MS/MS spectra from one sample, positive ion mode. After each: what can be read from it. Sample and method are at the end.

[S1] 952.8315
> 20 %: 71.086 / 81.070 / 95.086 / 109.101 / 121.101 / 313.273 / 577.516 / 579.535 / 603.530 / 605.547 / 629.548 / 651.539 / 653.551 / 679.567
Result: Assigned ions: 679.567 C45H75O4+, 653.551 C43H73O4+, 579.535 C37H71O4+, 81.070 C6H9+. triacylglycerol; TG 58:6; C61H106O6; [M+NH4]+. Eluted at 874 s. Energy setting: 22.5.

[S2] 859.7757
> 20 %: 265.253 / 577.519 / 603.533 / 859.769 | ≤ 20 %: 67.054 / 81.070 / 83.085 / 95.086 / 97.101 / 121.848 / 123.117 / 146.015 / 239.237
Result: Main product ions: 603.533 C39H71O4+, 577.519 C37H69O4+, 265.253 C18H33O+, 95.086 C7H11+. C55H103O6+; most likely C55H102O6 as [M+H]+. No structure assigned. Likely class: Glycerolipids. Eluted at 874 s. Energy setting: 22.5.

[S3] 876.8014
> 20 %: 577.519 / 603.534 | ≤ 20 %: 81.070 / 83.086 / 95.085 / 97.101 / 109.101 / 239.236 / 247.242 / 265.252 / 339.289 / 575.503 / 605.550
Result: Main product ions: 605.550 C39H73O4+, 603.534 C39H71O4+, 577.519 C37H69O4+. [M+NH4]+ of TG 52:2, C55H102O6 (rule-based lipid annotation). Eluted at 878 s. Energy setting: 22.5.

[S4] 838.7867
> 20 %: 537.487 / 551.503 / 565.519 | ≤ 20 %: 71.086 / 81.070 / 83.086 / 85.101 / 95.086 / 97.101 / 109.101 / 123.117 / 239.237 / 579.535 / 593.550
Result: Fragments: 579.535 C37H71O4+, 565.519 C36H69O4+, 551.503 C35H67O4+, 537.487 C34H65O4+. triacylglycerol; TG 49:0; C52H100O6; [M+NH4]+. Eluted at 882 s. Energy setting: 22.5.

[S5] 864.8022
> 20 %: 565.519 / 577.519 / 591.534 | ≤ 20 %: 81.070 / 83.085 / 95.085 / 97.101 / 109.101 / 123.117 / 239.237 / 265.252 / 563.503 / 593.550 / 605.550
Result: Fragment formulas: 577.519 C37H69O4+, 565.519 C36H69O4+. triacylglycerol; TG 51:1; C54H102O6; [M+NH4]+. Only the total of carbons and double bonds is known. Eluted at 883 s. Energy setting: 22.5.

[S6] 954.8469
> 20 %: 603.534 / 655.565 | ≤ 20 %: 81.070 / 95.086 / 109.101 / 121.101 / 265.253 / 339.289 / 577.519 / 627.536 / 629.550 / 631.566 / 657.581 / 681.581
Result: Lipid: TG 58:5 (C61H108O6, [M+NH4]+). Eluted at 883 s. Energy setting: 22.5.

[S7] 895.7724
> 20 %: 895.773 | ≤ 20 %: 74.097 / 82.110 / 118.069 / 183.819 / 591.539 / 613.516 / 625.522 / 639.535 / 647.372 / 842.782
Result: Tentative composition C56H104NaO6+. Eluted at 883 s. Energy setting: 22.5.

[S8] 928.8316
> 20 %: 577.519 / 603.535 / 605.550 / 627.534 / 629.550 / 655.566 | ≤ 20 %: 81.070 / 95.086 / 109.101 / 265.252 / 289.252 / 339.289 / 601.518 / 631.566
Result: Assigned ions: 629.550 C41H73O4+, 627.534 C41H71O4+, 605.550 C39H73O4+, 577.519 C37H69O4+. [M+NH4]+ of TG 56:4, C59H106O6 (rule-based lipid annotation). Only the total of carbons and double bonds is known. Eluted at 884 s. Energy setting: 22.5.

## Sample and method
Organism: Homo sapiens
Instrument: Thermo Q Exactive Orbitrap
Study design: Monophasic lipid extraction was characterised in HepG2 cancer cells. Cells were treated with a desaturase inhibitor for 24 h and compared with untreated controls to see changes in lipid families.
This injection: strain: HepG2; treatment: desaturase inhibitor; method: Reversed phase; Acquity CSH C18 (100 x 2.1mm, 1.7um); material: HepG2 cells; time: 24 h
Study: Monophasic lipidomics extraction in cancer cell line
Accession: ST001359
